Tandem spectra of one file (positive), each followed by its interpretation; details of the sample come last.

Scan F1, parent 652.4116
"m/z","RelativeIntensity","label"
"87.0447","16.3","C4H7O2+"
"89.0603","100.0","C4H9O2+"
"131.0705","4.4","C6H11O3+"
"133.0860","63.7",""
"177.1123","14.2","C8H17O4+"
"635.3870","3.7","C28H59O15+ (loss of NH3)"
Assignment: C28H58O15, [M+NH4]+: HO-PEG14-OH or an isomer (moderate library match). OCCOCCOCCOCCOCCOCCOCCOCCOCCOCCOCCOCCOCCOCCO. RT 4.9 min.

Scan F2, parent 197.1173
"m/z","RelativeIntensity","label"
"81.0705","4.4","C6H9+ (loss of C5H8O3)"
"91.0547","5.7","C7H7+ (loss of C4H10O3)"
"93.0704","13.0","C7H9+ (loss of C4H8O3)"
"95.0496","5.3","C6H7O+ (loss of C5H10O2)"
"95.0860","6.6","C7H11+ (loss of C4H6O3)"
"99.0444","3.3","C5H7O2+ (loss of C6H10O)"
"105.0702","8.9","C8H9+ (loss of C3H8O3)"
"107.0858","35.4","C8H11+ (loss of C3H6O3)"
"109.0651","7.2","C7H9O+ (loss of C4H8O2)"
"109.1015","9.8","C8H13+ (loss of C3H4O3)"
"119.0857","8.1","C9H11+ (loss of C2H6O3)"
"121.0650","6.1","C8H9O+ (loss of C3H8O2)"
"123.0806","5.9",""
"133.1012","36.1",""
"135.1169","51.6","C10H15+ (loss of CH2O3)"
"137.0597","7.9","C8H9O2+ (loss of C3H8O)"
"137.0961","14.8","C9H13O+ (loss of C2H4O2)"
"139.0753","5.6",""
"151.1118","9.7","C10H15O+ (loss of CH2O2)"
"161.0960","30.6","C11H13O+ (loss of 2 H2O)"
"179.1066","100.0","C11H15O2+ (loss of H2O)"
"197.1171","90.9","precursor"
Assignment: Level 2: Loliolide | C11H16O3 | [M+H]+ | CC1(C)CC(O)CC2(C)OC(=O)C=C12. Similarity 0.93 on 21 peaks. RT 4.9 min.

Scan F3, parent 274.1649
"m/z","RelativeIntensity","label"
"101.0601","31.5","C5H9O2+ (loss of C8H15NO3)"
"107.0859","5.8","C8H11+ (loss of C5H13NO5)"
"109.0651","14.3","C7H9O+ (loss of C6H15NO4)"
"111.0444","34.9","C6H7O2+ (loss of C7H17NO3)"
"111.0807","49.2","C7H11O+ (loss of C6H13NO4)"
"113.0600","57.4","C6H9O2+ (loss of C7H15NO3)"
"123.1170","5.9","C9H15+ (loss of C4H9NO5)"
"133.1011","5.8",""
"147.1168","15.0","C11H15+ (loss of C2H9NO5)"
"151.1117","20.3","C10H15O+ (loss of C3H9NO4)"
"165.1274","7.2","C11H17O+ (loss of C2H7NO4)"
"169.1223","9.7","C10H17O2+ (loss of C3H7NO3)"
"175.1117","23.5","C12H15O+ (loss of CH9NO4)"
"179.1066","7.1","C11H15O2+ (loss of C2H9NO3)"
"193.1223","78.4","C12H17O2+ (loss of CH7NO3)"
"203.1066","15.4","C13H15O2+ (loss of H9NO3)"
"211.1328","44.3","C12H19O3+ (loss of CH5NO2)"
"214.1589","6.6",""
"221.1171","59.1","C13H17O3+ (loss of 2 H2O + NH3)"
"239.1277","100.0","C13H19O4+ (loss of H2O + NH3)"
"256.2055","8.1",""
"257.1382","39.4",""
Assignment: Likely formula C13H20O5 ([M+NH4]+, ion C13H24NO5+). RT 4.9 min.
Ranked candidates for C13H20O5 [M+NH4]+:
  CC1CC(C)(C2OC(=O)C(C)C(O)C2C)OC1=O 37%
  CC(=O)C1(C)CC2(O)CC(C)(C(C)=O)OC2(C)O1 8%
  other 55%

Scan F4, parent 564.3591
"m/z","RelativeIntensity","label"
"87.0446","100.0","C4H7O2+"
"89.0602","85.1","C4H9O2+"
"103.0757","7.0",""
"113.0600","6.2",""
"131.0704","21.6","C6H11O3+"
"133.0860","50.7",""
"175.0966","14.6","C8H15O4+"
"177.1122","13.4","C8H17O4+"
"219.1226","4.9",""
Assignment: [M+NH4]+ of C24H50O13. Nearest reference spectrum dodecaethylene glycol, OCCOCCOCCOCCOCCOCCOCCOCCOCCOCCOCCOCCO; the fit is partial, so an isomer is as likely. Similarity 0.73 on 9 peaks. RT 5.0 min.

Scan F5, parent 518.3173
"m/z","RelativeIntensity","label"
"87.0446","100.0","C4H7O2+"
"89.0602","26.2","C4H9O2+"
"103.0394","4.7","C4H7O3+"
"117.0549","8.4","C5H9O3+"
"131.0340","12.7","C5H7O4+"
"131.0704","4.0",""
"133.0860","17.1",""
"177.1122","3.5",""
Assignment: Likely formula C22H44O12 ([M+NH4]+, ion C22H48NO12+). Class: Carboxylic acids and derivatives. RT 5.0 min.
Ranked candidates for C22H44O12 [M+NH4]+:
  CC(=O)OCCOCCOCCOCCOCCOCCOCCOCCOCCOCCO (in silico) 21%
  COC(=O)CCOCCOCCOCCOCCOCCOCCOCCOCCOCCO 3%
  other 76%

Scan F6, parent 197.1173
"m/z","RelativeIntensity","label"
"85.0290","29.9",""
"93.0704","16.1","C7H9+ (loss of C4H8O3)"
"95.0496","6.7","C6H7O+ (loss of C5H10O2)"
"95.0860","28.5","C7H11+ (loss of C4H6O3)"
"97.0652","11.4",""
"105.0703","8.1","C8H9+ (loss of C3H8O3)"
"107.0858","27.4","C8H11+ (loss of C3H6O3)"
"109.0651","8.0","C7H9O+ (loss of C4H8O2)"
"109.1015","16.2","C8H13+ (loss of C3H4O3)"
"111.0807","39.8",""
"119.0857","20.0","C9H11+ (loss of C2H6O3)"
"121.0650","10.4","C8H9O+ (loss of C3H8O2)"
"123.0806","9.4",""
"133.1013","33.8",""
"135.1169","33.6","C10H15+ (loss of CH2O3)"
"137.0600","7.1","C8H9O2+ (loss of C3H8O)"
"137.0961","69.0","C9H13O+ (loss of C2H4O2)"
"139.0753","12.9",""
"151.1118","11.7","C10H15O+ (loss of CH2O2)"
"161.0961","33.1","C11H13O+ (loss of 2 H2O)"
"179.1066","100.0","C11H15O2+ (loss of H2O)"
"197.1170","71.8","precursor"
Assignment: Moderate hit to Loliolide, CC1(C)CC(O)CC2(C)OC(=O)C=C12; C11H16O3 as [M+H]+. The formula is firmer than the structure. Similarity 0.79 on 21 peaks. RT 5.0 min.

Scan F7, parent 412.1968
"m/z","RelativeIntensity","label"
"109.0651","17.7","C7H9O+"
"253.1230","16.7","C17H17O2+ (loss of C3H13NO6)"
"257.1165","16.2",""
"271.1331","20.4","C17H19O3+ (loss of C3H11NO5)"
"285.1487","26.4","C18H21O3+ (loss of C2H9NO5)"
"289.1439","17.6","C17H21O4+ (loss of C3H9NO4)"
"299.1283","19.6","C18H19O4+ (loss of C2H11NO4)"
"303.1231","17.0","C17H19O5+ (loss of C3H11NO3)"
"303.1588","17.4",""
"313.1437","38.2","C19H21O4+ (loss of CH9NO4)"
"317.1387","23.5","C18H21O5+ (loss of C2H9NO3)"
"331.1172","27.2",""
"331.1545","50.1","C19H23O5+ (loss of CH7NO3)"
"341.1384","30.2",""
"349.1274","27.4",""
"349.1655","31.5","C19H25O6+ (loss of CH5NO2)"
"359.1491","67.7","C20H23O6+ (loss of 2 H2O + NH3)"
"377.1212","41.4",""
"377.1600","100.0","C20H25O7+ (loss of H2O + NH3)"
"381.1954","19.2",""
"395.1322","28.8",""
"395.1704","63.2","C20H27O8+ (loss of NH3)"
Assignment: Likely formula C20H26O8 ([M+NH4]+, ion C20H30NO8+). RT 5.0 min.

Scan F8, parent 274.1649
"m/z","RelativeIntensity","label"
"101.0601","32.8","C5H9O2+ (loss of C8H15NO3)"
"109.0651","14.4","C7H9O+ (loss of C6H15NO4)"
"111.0444","31.7","C6H7O2+ (loss of C7H17NO3)"
"111.0807","46.2","C7H11O+ (loss of C6H13NO4)"
"113.0600","71.9","C6H9O2+ (loss of C7H15NO3)"
"123.1168","8.4","C9H15+ (loss of C4H9NO5)"
"133.1012","7.0",""
"146.0963","8.7",""
"147.1168","15.6","C11H15+ (loss of C2H9NO5)"
"151.1117","19.8","C10H15O+ (loss of C3H9NO4)"
"161.0959","7.2","C11H13O+ (loss of C2H11NO4)"
"165.1274","7.5","C11H17O+ (loss of C2H7NO4)"
"169.1222","17.6","C10H17O2+ (loss of C3H7NO3)"
"175.1117","27.1","C12H15O+ (loss of CH9NO4)"
"179.1066","8.2","C11H15O2+ (loss of C2H9NO3)"
"181.0859","7.1","C10H13O3+ (loss of C3H11NO2)"
"193.1223","83.8","C12H17O2+ (loss of CH7NO3)"
"203.1067","14.6","C13H15O2+ (loss of H9NO3)"
"211.1328","46.6","C12H19O3+ (loss of CH5NO2)"
"221.1171","59.9","C13H17O3+ (loss of 2 H2O + NH3)"
"239.1276","100.0","C13H19O4+ (loss of H2O + NH3)"
"257.1382","47.9",""
Assignment: Likely formula C13H20O5 ([M+NH4]+, ion C13H24NO5+). RT 5.1 min.
Ranked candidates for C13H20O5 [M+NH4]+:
  CC1CC(C)(C2OC(=O)C(C)C(O)C2C)OC1=O 37%
  CC(=O)C1(C)CC2(O)CC(C)(C(C)=O)OC2(C)O1 8%
  other 55%

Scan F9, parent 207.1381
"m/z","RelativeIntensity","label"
"85.0290","25.2","C4H5O2+ (loss of C9H14)"
"105.0702","3.1",""
"119.0857","7.1","C9H11+ (loss of C4H8O2)"
"123.0807","3.0",""
"123.1170","11.1","C9H15+ (loss of C4H4O2)"
"133.1013","3.6",""
"147.0805","7.0","C10H11O+ (loss of C3H8O)"
"147.1169","3.6",""
"149.0961","7.9","C10H13O+ (loss of C3H6O)"
"161.0962","9.2","C11H13O+ (loss of C2H6O)"
"161.1324","4.2","C12H17+ (loss of CH2O2)"
"174.1040","9.6",""
"189.1273","100.0","C13H17O+ (loss of H2O)"
"207.1370","17.2","precursor"
Assignment: Ion formula C13H19O2+; adduct and structure open. RT 5.1 min.
Ranked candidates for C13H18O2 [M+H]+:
  CC1=C(C(=O)C=CCO)C(C)(C)CC=C1 8%
  CC(=O)C=C(O)C1=C(C)C=CCC1(C)C 8%
  other 84%

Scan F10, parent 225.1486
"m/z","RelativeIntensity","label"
"81.0704","6.4","C6H9+ (loss of C7H12O3)"
"85.0289","94.4","C4H5O2+ (loss of C9H16O)"
"95.0860","5.9","C7H11+ (loss of C6H10O3)"
"99.0444","23.3","C5H7O2+ (loss of C8H14O)"
"107.0858","17.0","C8H11+ (loss of C5H10O3)"
"109.0651","12.6","C7H9O+ (loss of C6H12O2)"
"119.0857","5.1","C9H11+ (loss of C4H10O3)"
"121.1013","13.1",""
"123.0807","13.5",""
"123.1170","64.4","C9H15+ (loss of C4H6O3)"
"125.0962","7.8","C8H13O+ (loss of C5H8O2)"
"139.1117","5.2","C9H15O+ (loss of C4H6O2)"
"147.1167","5.5","C11H15+ (loss of C2H6O3)"
"149.0961","16.3","C10H13O+ (loss of C3H8O2)"
"151.0753","11.5","C9H11O2+ (loss of C4H10O)"
"165.0909","5.3","C10H13O2+ (loss of C3H8O)"
"165.1273","5.7","C11H17O+ (loss of C2H4O2)"
"167.1066","15.3","C10H15O2+ (loss of C3H6O)"
"183.1378","9.9","C11H19O2+ (loss of C2H2O)"
"189.1273","9.3","C13H17O+ (loss of 2 H2O)"
"207.1379","100.0","C13H19O2+ (loss of H2O)"
"225.1481","30.0","precursor"
Assignment: Likely formula C13H20O3 ([M+H]+, ion C13H21O3+). RT 5.1 min.

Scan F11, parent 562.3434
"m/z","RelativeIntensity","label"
"87.0446","100.0","C4H7O2+"
"89.0602","33.7","C4H9O2+"
"103.0394","6.4","C4H7O3+"
"117.0549","11.0","C5H9O3+"
"131.0340","22.4","C5H7O4+"
"131.0704","4.8","C6H11O3+"
"133.0860","21.6",""
"177.1123","4.6","C8H17O4+"
Assignment: Likely formula C24H48O13 ([M+NH4]+, ion C24H52NO13+). Class: Organooxygen compounds. RT 5.1 min.
Ranked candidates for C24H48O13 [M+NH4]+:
  CC(=O)OCCOCCOCCOCCOCCOCCOCCOCCOCCOCCOCCO (in silico) 22%
  other 78%

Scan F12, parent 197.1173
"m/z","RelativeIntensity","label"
"85.0290","12.2","C4H5O2+ (loss of C7H12O)"
"93.0704","14.7","C7H9+ (loss of C4H8O3)"
"95.0496","15.2","C6H7O+ (loss of C5H10O2)"
"95.0860","65.1","C7H11+ (loss of C4H6O3)"
"97.0652","14.0","C6H9O+ (loss of C5H8O2)"
"99.0445","13.7","C5H7O2+ (loss of C6H10O)"
"107.0859","25.0","C8H11+ (loss of C3H6O3)"
"109.0652","13.9","C7H9O+ (loss of C4H8O2)"
"109.1015","37.3","C8H13+ (loss of C3H4O3)"
"111.0807","15.2","C7H11O+ (loss of C4H6O2)"
"119.0857","24.0","C9H11+ (loss of C2H6O3)"
"123.0806","19.6",""
"133.1013","43.0",""
"135.1169","14.1","C10H15+ (loss of CH2O3)"
"137.0600","14.1","C8H9O2+ (loss of C3H8O)"
"137.0961","100.0","C9H13O+ (loss of C2H4O2)"
"139.0753","23.5","C8H11O2+ (loss of C3H6O)"
"151.1118","19.3","C10H15O+ (loss of CH2O2)"
"155.1066","43.5","C9H15O2+ (loss of C2H2O)"
"161.0960","26.3","C11H13O+ (loss of 2 H2O)"
"179.1066","72.6","C11H15O2+ (loss of H2O)"
"197.1168","55.3","precursor"
Assignment: Likely formula C11H16O3 ([M+H]+, ion C11H17O3+). RT 5.2 min.
Ranked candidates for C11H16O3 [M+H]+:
  Loliolide, CC1(C)CC(O)CC2(C)OC(=O)C=C12 15%
  other 85%

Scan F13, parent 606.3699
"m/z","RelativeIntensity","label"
"87.0446","100.0","C4H7O2+"
"89.0602","27.1","C4H9O2+"
"103.0394","18.1","C4H7O3+"
"117.0549","30.3","C5H9O3+"
"131.0704","4.9","C6H11O3+"
"133.0860","18.0",""
"161.0808","3.1",""
"177.1121","4.4","C8H17O4+"
Assignment: Likely formula C26H52O14 ([M+NH4]+, ion C26H56NO14+). Class: Carboxylic acids and derivatives. RT 5.2 min.
Ranked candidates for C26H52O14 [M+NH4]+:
  CC(=O)OCCOCCOCCOCCOCCOCCOCCOCCOCCOCCOCCOCCO (in silico) 23%
  other 77%

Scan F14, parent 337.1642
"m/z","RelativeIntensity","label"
"109.0651","16.0","C7H9O+"
"145.1012","14.3",""
"157.1013","15.6","C12H13+ (loss of C6H12O6)"
"159.1168","14.2","C12H15+ (loss of C6H10O6)"
"171.1167","13.8","C13H15+ (loss of C5H10O6)"
"173.0961","15.5","C12H13O+ (loss of C6H12O5)"
"175.1118","14.5","C12H15O+ (loss of C6H10O5)"
"187.1120","16.8","C13H15O+ (loss of C5H10O5)"
"191.1058","15.0",""
"213.1270","15.1",""
"217.1214","14.3",""
"231.1016","14.3","C14H15O3+ (loss of C4H10O3)"
"231.1374","17.4",""
"255.1378","16.7",""
"259.1336","15.3","C16H19O3+ (loss of C2H6O3)"
"273.1489","29.4","C17H21O3+ (loss of CH2O2 + H2O)"
"291.1236","15.1","C16H19O5+ (loss of C2H6O)"
"291.1596","17.1","C17H23O4+ (loss of CH2O2)"
"301.1437","32.4","C18H21O4+ (loss of 2 H2O)"
"319.1198","14.6",""
"319.1552","43.2","C18H23O5+ (loss of H2O)"
"337.1646","100.0","precursor"
Assignment: Likely formula C18H24O6 ([M+H]+, ion C18H25O6+). RT 5.2 min.

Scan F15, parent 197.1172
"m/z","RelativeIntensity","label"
"81.0704","12.2","C6H9+ (loss of C5H8O3)"
"93.0703","20.8","C7H9+ (loss of C4H8O3)"
"95.0496","13.6","C6H7O+ (loss of C5H10O2)"
"95.0859","69.6","C7H11+ (loss of C4H6O3)"
"97.0652","13.5","C6H9O+ (loss of C5H8O2)"
"107.0858","26.7","C8H11+ (loss of C3H6O3)"
"109.0650","20.1","C7H9O+ (loss of C4H8O2)"
"109.1014","79.5","C8H13+ (loss of C3H4O3)"
"119.0857","24.2","C9H11+ (loss of C2H6O3)"
"121.0649","74.7","C8H9O+ (loss of C3H8O2)"
"123.0806","22.5",""
"133.1012","33.6",""
"135.1169","13.8","C10H15+ (loss of CH2O3)"
"137.0599","13.5","C8H9O2+ (loss of C3H8O)"
"137.0961","100.0","C9H13O+ (loss of C2H4O2)"
"139.0753","31.8","C8H11O2+ (loss of C3H6O)"
"151.1117","22.4","C10H15O+ (loss of CH2O2)"
"155.1065","51.7",""
"161.0960","30.8","C11H13O+ (loss of 2 H2O)"
"165.0738","13.0",""
"179.1065","63.1","C11H15O2+ (loss of H2O)"
"197.1164","52.3","precursor"
Assignment: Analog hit: 5-(6-Methyl-6-hydroxyheptyl)furan-2(5H)-one | CC(C)(O)CCCCCC1C=CC(=O)O1 | [M+H-H2O]+ | delta +1.9793 | +O -CH2. That gives C11H17O3+. The scaffold is a hypothesis. RT 5.3 min.

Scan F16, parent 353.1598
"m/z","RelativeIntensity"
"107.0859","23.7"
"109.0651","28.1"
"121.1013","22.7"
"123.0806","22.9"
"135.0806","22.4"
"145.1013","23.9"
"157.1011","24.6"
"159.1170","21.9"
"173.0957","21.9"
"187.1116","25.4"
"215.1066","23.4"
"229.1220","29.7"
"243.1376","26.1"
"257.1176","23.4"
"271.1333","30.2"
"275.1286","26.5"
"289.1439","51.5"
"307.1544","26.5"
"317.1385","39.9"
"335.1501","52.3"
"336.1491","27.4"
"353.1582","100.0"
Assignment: No annotation. RT 5.3 min.

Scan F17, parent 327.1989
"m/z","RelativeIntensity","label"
"81.0704","18.3","C6H9+"
"89.0602","16.1",""
"95.0860","17.8","C7H11+"
"97.0111","27.3","C5H5S+"
"107.0859","18.4","C8H11+"
"109.1014","16.8","C8H13+"
"111.0266","29.2","C6H7S+"
"113.0422","15.8","C6H9S+"
"123.1170","15.3","C9H15+"
"131.0856","20.3","C10H11+ (loss of C8H20O3S)"
"133.1012","16.4",""
"141.0368","50.9","C7H9OS+ (loss of C11H22O2)"
"145.1011","24.8",""
"171.0473","18.3","C8H11O2S+ (loss of C10H20O)"
"173.0631","22.3","C8H13O2S+ (loss of C10H18O)"
"201.1637","15.6","C15H21+ (loss of C3H10O3S)"
"235.1517","18.4","C15H23S+ (loss of C3H8O3)"
"241.1253","17.6",""
"249.1677","18.8","C16H25S+ (loss of C2H6O3)"
"277.1626","23.4","C17H25OS+ (loss of CH6O2)"
"309.1891","34.8","C18H29O2S+ (loss of H2O)"
"327.2009","100.0","precursor"
Assignment: Ion formula C18H31O3S+; adduct and structure open. RT 5.3 min.

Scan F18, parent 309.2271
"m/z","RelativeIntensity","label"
"97.0653","5.6","C6H9O+"
"99.0809","5.9","C6H11O+"
"107.0859","5.5","C8H11+"
"115.0756","6.4","C6H11O2+ (loss of C9H22O4)"
"117.0913","100.0","C6H13O2+ (loss of C9H20O4)"
"119.0858","5.5","C9H11+ (loss of C6H22O6)"
"123.0806","6.8",""
"145.1012","5.9",""
"159.1167","5.8","C12H15+ (loss of C3H18O6)"
"175.1120","5.8",""
"175.1331","17.6","C9H19O3+ (loss of C6H14O3)"
"189.0910","5.7",""
"203.1064","7.1",""
"217.1221","7.1",""
"231.1015","6.9",""
"245.1172","7.9",""
"263.1284","7.4",""
"273.1130","5.9",""
"273.1490","6.8",""
"291.1239","10.6",""
"291.1599","6.0",""
"309.2249","10.1","precursor"
Assignment: Likely formula C15H32O6 ([M+H]+, ion C15H33O6+). RT 5.4 min.

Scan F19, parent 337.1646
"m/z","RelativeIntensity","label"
"95.0860","15.8","C7H11+"
"107.0858","15.2","C8H11+"
"109.0651","15.6","C7H9O+"
"121.1014","25.9",""
"139.1117","25.2","C9H15O+ (loss of C9H10O5)"
"145.1012","15.7",""
"157.1011","15.8","C12H13+ (loss of C6H12O6)"
"161.0960","16.9","C11H13O+ (loss of C7H12O5)"
"171.1167","17.9","C13H15+ (loss of C5H10O6)"
"173.0961","15.6","C12H13O+ (loss of C6H12O5)"
"213.1272","17.9","C15H17O+ (loss of C3H8O5)"
"217.1215","16.0",""
"231.1373","20.3",""
"255.1379","18.1","C17H19O2+ (loss of CH6O4)"
"259.1319","19.5",""
"273.1486","28.5","C17H21O3+ (loss of CH2O2 + H2O)"
"291.1228","16.9","C16H19O5+ (loss of C2H6O)"
"291.1596","18.5","C17H23O4+ (loss of CH2O2)"
"301.1436","28.6","C18H21O4+ (loss of 2 H2O)"
"319.1180","17.0",""
"319.1546","44.3","C18H23O5+ (loss of H2O)"
"337.1648","100.0","precursor"
Assignment: Likely formula C18H24O6 ([M+H]+, ion C18H25O6+). RT 5.4 min.

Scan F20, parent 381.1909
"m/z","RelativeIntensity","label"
"105.0703","48.1","C8H9+"
"119.0857","39.6","C9H11+"
"145.1012","23.6",""
"149.0598","47.3","C9H9O2+"
"149.0961","24.6","C10H13O+"
"161.0960","51.2","C11H13O+"
"163.0752","22.8","C10H11O2+"
"173.0961","100.0","C12H13O+"
"189.1271","23.3","C13H17O+ (loss of C7H12O6)"
"191.0702","45.0","C11H11O3+ (loss of C9H18O4)"
"215.1065","26.5","C14H15O2+ (loss of C6H14O5)"
"229.1220","22.2",""
"281.1530","36.3",""
"285.1489","59.5","C18H21O3+ (loss of C2H8O4)"
"299.1645","60.0","C19H23O3+ (loss of CH6O4)"
"309.1484","29.7",""
"317.1752","28.3","C19H25O4+ (loss of CH2O2 + H2O)"
"327.1587","86.2",""
"337.1833","41.6",""
"345.1696","92.7",""
"363.1438","26.5",""
"381.1901","49.5","precursor"
Assignment: Likely formula C20H28O7 ([M+H]+, ion C20H29O7+). RT 5.4 min.

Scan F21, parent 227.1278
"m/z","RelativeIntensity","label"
"81.0705","13.5","C6H9+ (loss of C6H10O4)"
"93.0704","13.2","C7H9+ (loss of C5H10O4)"
"99.0445","41.7","C5H7O2+ (loss of C7H12O2)"
"107.0859","29.5","C8H11+ (loss of C4H8O4)"
"109.0652","46.0","C7H9O+ (loss of C5H10O3)"
"111.0445","11.2","C6H7O2+ (loss of C6H12O2)"
"111.0809","14.7","C7H11O+ (loss of C5H8O3)"
"113.0601","12.3","C6H9O2+ (loss of C6H10O2)"
"121.1014","52.7",""
"123.0807","100.0",""
"127.0755","14.5","C7H11O2+ (loss of C5H8O2)"
"135.0806","22.9",""
"139.1118","12.2","C9H15O+ (loss of C3H4O3)"
"145.1012","15.2",""
"149.0962","43.6","C10H13O+ (loss of C2H6O3)"
"163.1118","29.7","C11H15O+ (loss of CH2O2 + H2O)"
"167.1068","23.4","C10H15O2+ (loss of C2H4O2)"
"169.0860","58.9","C9H13O3+ (loss of C3H6O)"
"181.1223","32.0","C11H17O2+ (loss of CH2O2)"
"191.1067","31.2","C12H15O2+ (loss of 2 H2O)"
"209.1170","22.4","C12H17O3+ (loss of H2O)"
"227.1269","24.3","precursor"
Assignment: Likely formula C12H18O4 ([M+H]+, ion C12H19O4+). RT 5.5 min.

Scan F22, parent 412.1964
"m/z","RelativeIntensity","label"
"229.1223","15.5","C15H17O2+ (loss of C5H13NO6)"
"243.1378","15.1",""
"271.1332","19.1","C17H19O3+ (loss of C3H11NO5)"
"285.1490","23.1","C18H21O3+ (loss of C2H9NO5)"
"289.1435","17.3","C17H21O4+ (loss of C3H9NO4)"
"299.1282","19.3","C18H19O4+ (loss of C2H11NO4)"
"303.1589","18.4",""
"313.1434","32.6",""
"317.1388","21.9","C18H21O5+ (loss of C2H9NO3)"
"331.1541","50.4","C19H23O5+ (loss of CH7NO3)"
"335.1496","17.3","C18H23O6+ (loss of C2H7NO2)"
"341.1385","17.6","C20H21O5+ (loss of H9NO3)"
"345.1340","13.3","C19H21O6+ (loss of CH9NO2)"
"349.1273","15.2",""
"349.1648","37.0","C19H25O6+ (loss of CH5NO2)"
"359.1489","57.8",""
"359.1865","18.4",""
"363.1445","13.2","C19H23O7+ (loss of CH7NO)"
"377.1214","19.0",""
"377.1600","100.0","C20H25O7+ (loss of H2O + NH3)"
"395.1725","58.9","C20H27O8+ (loss of NH3)"
"412.1987","16.8","precursor"
Assignment: Likely formula C20H26O8 ([M+NH4]+, ion C20H30NO8+). RT 5.5 min.

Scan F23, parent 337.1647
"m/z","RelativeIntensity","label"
"109.0652","16.3","C7H9O+"
"119.0859","15.4","C9H11+"
"123.0807","15.8",""
"135.0805","14.4",""
"145.1011","15.0",""
"147.0806","16.8","C10H11O+ (loss of C8H14O5)"
"157.1013","14.1","C12H13+ (loss of C6H12O6)"
"161.0960","14.1","C11H13O+ (loss of C7H12O5)"
"171.1165","14.0","C13H15+ (loss of C5H10O6)"
"193.0859","14.1","C11H13O3+ (loss of C7H12O3)"
"213.1275","16.8","C15H17O+ (loss of C3H8O5)"
"217.1218","15.3",""
"231.1374","18.8",""
"255.1382","17.0","C17H19O2+ (loss of CH6O4)"
"259.1337","20.9","C16H19O3+ (loss of C2H6O3)"
"273.1492","30.9","C17H21O3+ (loss of CH2O2 + H2O)"
"277.1447","17.9","C16H21O4+ (loss of C2H4O2)"
"291.1596","21.0","C17H23O4+ (loss of CH2O2)"
"301.1442","29.4","C18H21O4+ (loss of 2 H2O)"
"319.1171","14.9",""
"319.1552","59.3","C18H23O5+ (loss of H2O)"
"337.1645","100.0","precursor"
Assignment: Likely formula C18H24O6 ([M+H]+, ion C18H25O6+). RT 5.5 min.

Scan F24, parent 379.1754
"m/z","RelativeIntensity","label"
"87.0446","43.2","C4H7O2+"
"89.0603","66.0","C4H9O2+"
"107.0859","18.1","C8H11+"
"109.0652","18.2","C7H9O+"
"119.0858","19.5","C9H11+"
"123.0806","18.1",""
"133.0860","43.0",""
"173.0962","18.9","C12H13O+"
"213.1268","17.7",""
"227.1071","17.6","C15H15O2+ (loss of C5H12O5)"
"241.1226","20.8","C16H17O2+ (loss of C4H10O5)"
"255.1376","23.0",""
"269.1528","18.0",""
"283.1331","17.4","C18H19O3+ (loss of C2H8O4)"
"297.1486","27.2","C19H21O3+ (loss of CH6O4)"
"301.1440","21.7","C18H21O4+ (loss of C2H6O3)"
"315.1591","36.6",""
"333.1702","17.7","C19H25O5+ (loss of CH2O2)"
"343.1544","33.5","C20H23O5+ (loss of 2 H2O)"
"361.1273","20.6",""
"361.1652","51.2","C20H25O6+ (loss of H2O)"
"379.1746","100.0","precursor"
Assignment: Likely formula C20H26O7 ([M+H]+, ion C20H27O7+). RT 5.5 min.
Ranked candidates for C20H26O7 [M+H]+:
  Chaparrinone, CC1=CC(=O)C(O)C2(C)C1CC1OC(=O)CC3C(C)C(O)C4(O)OCC13C42 18%
  CC1=C(C)C(C2(C)CC3OC(=O)CC4C(C)C(O)C5(O)OCC34C25)OC1=O 6%
  CC1CC(C)(O)C(=O)C2CC3C(O)C4(C)OC25C(C(=O)OC35CC4C)C1=O 5%
  CC1COC2CC34C5CC(C(C)(C)C)C36CC(=O)OC6OC4(C(=O)O5)C12O 3%
  other 68%

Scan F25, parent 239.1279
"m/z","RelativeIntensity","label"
"85.0290","25.4",""
"107.0859","21.9","C8H11+ (loss of C5H8O4)"
"109.0652","62.2","C7H9O+ (loss of C6H10O3)"
"109.1016","32.0",""
"113.0600","38.8",""
"119.0858","20.4","C9H11+ (loss of C4H8O4)"
"121.1014","30.7",""
"123.0807","68.6",""
"133.1013","28.8",""
"137.0598","17.4",""
"137.0962","26.5","C9H13O+ (loss of C4H6O3)"
"139.0754","16.1","C8H11O2+ (loss of C5H8O2)"
"151.1118","21.4","C10H15O+ (loss of C3H4O3)"
"161.0961","34.1","C11H13O+ (loss of C2H6O3)"
"165.0910","31.0","C10H13O2+ (loss of C3H6O2)"
"165.1274","17.6","C11H17O+ (loss of C2H2O3)"
"175.1118","33.4","C12H15O+ (loss of CH2O2 + H2O)"
"179.1066","55.6","C11H15O2+ (loss of C2H4O2)"
"193.1224","100.0","C12H17O2+ (loss of CH2O2)"
"203.1066","25.6","C13H15O2+ (loss of 2 H2O)"
"221.1170","51.8","C13H17O3+ (loss of H2O)"
"239.1267","91.1","precursor"
Assignment: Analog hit: artemisinin | CC1CCC2C(C)C(=O)OC3OC4(C)CCC1C32OO4 | [M+H-H2O]+ | delta -26.0157 | -C2H2. That gives C13H19O4+. The link is tentative. RT 5.6 min.

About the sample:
Source given for the study: environmental samples
Instrument: Q Exactive
Extract: PPL solid-phase extraction
Material: seawater dissolved organic matter
Project: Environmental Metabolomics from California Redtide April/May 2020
